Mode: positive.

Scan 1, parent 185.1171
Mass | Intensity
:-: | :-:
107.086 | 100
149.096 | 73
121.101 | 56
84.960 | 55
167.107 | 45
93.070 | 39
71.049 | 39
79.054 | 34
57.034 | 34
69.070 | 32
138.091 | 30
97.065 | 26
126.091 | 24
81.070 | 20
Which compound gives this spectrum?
Ion formula C10H17O3+; adduct and structure open. Observed at 2.1 min.
Fragment ions: 167.107 C10H15O2+ (H2O lost); 149.096 C10H13O+ (2 H2O lost); 107.086 C8H11+ (C2H6O3 lost); 97.065 C6H9O+ (C4H8O2 lost); 93.070 C7H9+ (C3H8O3 lost); 81.070 C6H9+ (C4H8O3 lost); 79.054 C6H7+ (C4H10O3 lost); 71.049 C4H7O+ (C6H10O2 lost); 69.070 C5H9+ (C5H8O3 lost); 57.034 C3H5O+ (C7H12O2 lost)

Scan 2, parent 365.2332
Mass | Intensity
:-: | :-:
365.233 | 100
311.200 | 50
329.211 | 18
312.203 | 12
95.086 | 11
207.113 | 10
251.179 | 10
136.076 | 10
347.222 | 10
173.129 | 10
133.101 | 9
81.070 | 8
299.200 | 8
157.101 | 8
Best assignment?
Ion C21H33O5+, likely [M+H]+ of C21H32O5; structure open. Observed at 2.1 min.
Ranked candidates for C21H32O5 [M+H]+: 3a,11b,21-Trihydroxy-20-oxo-5b-pregnan-18-al, CC12CCC(O)CC1CCC1C2C(O)CC2(C=O)C(C(=O)CO)CCC12, p=0.27; Tetrahydrocortisone, CC12CCC(O)CC1CCC1C2C(=O)CC2(C)C1CCC2(O)C(=O)CO, p=0.16; Tetrahydroaldosterone, CC12CCC(O)CC1CCC1C2C2CC3(C(O)O2)C(C(=O)CO)CCC13, p=0.05; other, p=0.52
Fragment ions: 365.233 C21H33O5+ (precursor); 347.222 C21H31O4+ (H2O lost); 329.211 C21H29O3+ (2 H2O lost); 311.200 C21H27O2+ (3 H2O lost); 299.200 C20H27O2+ (CH6O3 lost); 251.179 C19H23+ (C2H10O5 lost); 157.101 C12H13+; 133.101 C10H13+; 95.086 C7H11+; 81.070 C6H9+

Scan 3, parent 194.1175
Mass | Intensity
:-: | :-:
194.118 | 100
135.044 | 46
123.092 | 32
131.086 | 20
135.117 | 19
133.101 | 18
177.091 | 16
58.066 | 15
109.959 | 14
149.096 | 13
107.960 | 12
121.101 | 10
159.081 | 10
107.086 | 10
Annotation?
Ion formula C11H16NO2+; adduct and structure open. Observed at 2.3 min.
Fragment ions: 194.118 C11H16NO2+ (precursor); 177.091 C11H13O2+ (NH3 lost); 159.081 C11H11O+ (H2O + NH3 lost); 149.096 C10H13O+ (CH3NO lost); 135.117 C10H15+ (CHNO2 lost); 135.044 C8H7O2+ (C3H9N lost); 133.101 C10H13+ (CH3NO2 lost); 131.086 C10H11+ (CH5NO2 lost); 107.086 C8H11+ (C3H5NO2 lost)

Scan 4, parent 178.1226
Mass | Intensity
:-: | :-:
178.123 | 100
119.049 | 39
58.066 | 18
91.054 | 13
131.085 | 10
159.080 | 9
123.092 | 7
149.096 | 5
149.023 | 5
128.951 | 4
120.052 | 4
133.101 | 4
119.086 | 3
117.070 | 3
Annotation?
Ion formula C11H16NO+; adduct and structure open. Observed at 2.3 min.
Ranked candidates for C11H16NO [M]+: (2-formylphenyl)methyl-trimethylazanium, C[N+](C)(C)Cc1ccccc1C=O, p=0.07; trimethyl(phenacyl)azanium, C[N+](C)(C)CC(=O)c1ccccc1, p=0.05; (3-formylphenyl)methyl-trimethylazanium, C[N+](C)(C)Cc1cccc(C=O)c1, p=0.04; other, p=0.84
Fragment ions: 178.123 C11H16NO+ (precursor); 149.096 C10H13O+ (CH3N lost); 133.101 C10H13+ (CH3NO lost); 131.085 C10H11+ (CH5NO lost); 119.086 C9H11+ (C2H5NO lost); 119.049 C8H7O+ (C3H9N lost); 117.070 C9H9+ (C2H7NO lost); 91.054 C7H7+ (C4H9NO lost); 58.066 C3H8N+ (C8H8O lost)

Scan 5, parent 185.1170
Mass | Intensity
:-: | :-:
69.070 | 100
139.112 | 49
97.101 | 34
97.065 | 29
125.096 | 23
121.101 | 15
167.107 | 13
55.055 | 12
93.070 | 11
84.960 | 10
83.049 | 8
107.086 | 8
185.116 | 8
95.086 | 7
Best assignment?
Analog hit: Allyl hexanoate | C=CCOC(=O)CCCCC | [M+H]+ | delta +27.9949 | +CO. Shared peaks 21, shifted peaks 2. Ion C10H17O3+, neutral C10H16O3. The link is tentative. Observed at 2.4 min.
Fragment ions: 185.116 C10H17O3+ (precursor); 167.107 C10H15O2+ (H2O lost); 139.112 C9H15O+ (CH2O2 lost); 125.096 C8H13O+ (C2H4O2 lost); 97.101 C7H13+ (C3H4O3 lost); 97.065 C6H9O+ (C4H8O2 lost); 95.086 C7H11+ (C3H6O3 lost); 93.070 C7H9+ (C3H8O3 lost); 83.049 C5H7O+ (C5H10O2 lost); 69.070 C5H9+ (C5H8O3 lost); 55.055 C4H7+ (C6H10O3 lost)

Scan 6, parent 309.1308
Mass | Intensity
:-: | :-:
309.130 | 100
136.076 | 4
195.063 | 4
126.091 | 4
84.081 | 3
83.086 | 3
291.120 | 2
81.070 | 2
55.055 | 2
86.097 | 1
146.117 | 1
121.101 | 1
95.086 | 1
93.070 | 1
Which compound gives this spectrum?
Level 4: C12H16N6O4 | [M+H]+. Observed at 2.5 min.
Fragment ions: 309.130 C12H17N6O4+ (precursor); 291.120 C12H15N6O3+ (H2O lost); 195.063 C6H7N6O2+ (C6H10O2 lost); 136.076 C8H10NO+ (C4H7N5O3 lost); 126.091 C7H12NO+ (C5H5N5O3 lost); 95.086 C7H11+; 93.070 C7H9+; 86.097 C5H12N+; 84.081 C5H10N+; 83.086 C6H11+; 81.070 C6H9+; 55.055 C4H7+

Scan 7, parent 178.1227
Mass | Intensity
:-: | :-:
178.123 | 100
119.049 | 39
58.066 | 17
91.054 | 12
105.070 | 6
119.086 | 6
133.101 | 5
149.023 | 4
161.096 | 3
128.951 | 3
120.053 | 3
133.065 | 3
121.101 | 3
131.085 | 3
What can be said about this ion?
Ion formula C11H16NO+; adduct and structure open. Observed at 2.5 min.
Ranked candidates for C11H16NO [M]+: (2-formylphenyl)methyl-trimethylazanium, C[N+](C)(C)Cc1ccccc1C=O, p=0.16; trimethyl(phenacyl)azanium, C[N+](C)(C)CC(=O)c1ccccc1, p=0.09; (3-formylphenyl)methyl-trimethylazanium, C[N+](C)(C)Cc1cccc(C=O)c1, p=0.06; other, p=0.69
Fragment ions: 178.123 C11H16NO+ (precursor); 161.096 C11H13O+ (NH3 lost); 133.101 C10H13+ (CH3NO lost); 133.065 C9H9O+ (C2H7N lost); 131.085 C10H11+ (CH5NO lost); 119.086 C9H11+ (C2H5NO lost); 119.049 C8H7O+ (C3H9N lost); 105.070 C8H9+ (C3H7NO lost); 91.054 C7H7+ (C4H9NO lost); 58.066 C3H8N+ (C8H8O lost)

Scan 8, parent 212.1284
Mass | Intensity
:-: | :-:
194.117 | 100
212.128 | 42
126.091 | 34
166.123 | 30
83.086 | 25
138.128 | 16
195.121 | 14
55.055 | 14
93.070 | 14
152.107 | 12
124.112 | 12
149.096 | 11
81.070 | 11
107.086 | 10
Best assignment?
Ion formula C11H18NO3+; adduct and structure open. Observed at 2.6 min.
Fragment ions: 212.128 C11H18NO3+ (precursor); 194.117 C11H16NO2+ (H2O lost); 166.123 C10H16NO+ (CH2O2 lost); 152.107 C9H14NO+ (C2H4O2 lost); 149.096 C10H13O+ (CH5NO2 lost); 138.128 C9H16N+ (C2H2O3 lost); 126.091 C7H12NO+ (C4H6O2 lost); 124.112 C8H14N+ (C3H4O3 lost); 107.086 C8H11+ (C3H7NO3 lost); 93.070 C7H9+ (C4H9NO3 lost); 83.086 C6H11+ (C5H7NO3 lost); 81.070 C6H9+ (C5H9NO3 lost); 55.055 C4H7+ (C7H11NO3 lost)

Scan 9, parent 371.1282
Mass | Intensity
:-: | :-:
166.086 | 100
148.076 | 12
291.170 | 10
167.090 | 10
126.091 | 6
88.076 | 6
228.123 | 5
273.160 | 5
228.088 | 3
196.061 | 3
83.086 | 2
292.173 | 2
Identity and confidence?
No annotation. Observed at 2.6 min.

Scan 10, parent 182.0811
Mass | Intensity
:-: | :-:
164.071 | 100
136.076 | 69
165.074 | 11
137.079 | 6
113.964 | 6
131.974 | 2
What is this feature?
Ion formula C9H12NO3+; adduct and structure open. Observed at 2.7 min.
Fragment ions: 164.071 C9H10NO2+ (H2O lost); 136.076 C8H10NO+ (CH2O2 lost)

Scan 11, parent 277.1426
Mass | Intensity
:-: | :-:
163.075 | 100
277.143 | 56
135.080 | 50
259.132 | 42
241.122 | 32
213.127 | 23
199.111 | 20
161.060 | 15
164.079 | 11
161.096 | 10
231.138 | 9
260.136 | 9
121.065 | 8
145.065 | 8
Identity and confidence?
Ion formula C16H21O4+; adduct and structure open. Observed at 2.8 min.
Fragment ions: 277.143 C16H21O4+ (precursor); 259.132 C16H19O3+ (H2O lost); 241.122 C16H17O2+ (2 H2O lost); 231.138 C15H19O2+ (CH2O2 lost); 213.127 C15H17O+ (CH2O2 + H2O lost); 199.111 C14H15O+ (C2H6O3 lost); 163.075 C10H11O2+ (C6H10O2 lost); 161.096 C11H13O+ (C5H8O3 lost); 161.060 C10H9O2+ (C6H12O2 lost); 145.065 C10H9O+ (C6H12O3 lost); 135.080 C9H11O+ (C7H10O3 lost); 121.065 C8H9O+ (C8H12O3 lost)

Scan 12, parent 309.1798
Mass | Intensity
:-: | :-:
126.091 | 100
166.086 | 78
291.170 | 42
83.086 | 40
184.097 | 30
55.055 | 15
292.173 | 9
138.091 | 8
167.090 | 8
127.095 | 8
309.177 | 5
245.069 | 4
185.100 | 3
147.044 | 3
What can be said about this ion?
Best formula C16H24N2O4 as [M+H]+; not identified further. Observed at 2.8 min.
Fragment ions: 291.170 C16H23N2O3+ (H2O lost); 184.097 C9H14NO3+ (C7H11NO lost); 166.086 C9H12NO2+ (C7H13NO2 lost); 138.091 C8H12NO+ (C8H13NO3 lost); 126.091 C7H12NO+ (C9H13NO3 lost); 83.086 C6H11+; 55.055 C4H7+

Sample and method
Species: Rattus norvegicus
Acquired on: Q Exactive
Material: feces
Dataset: ONR RatStudy
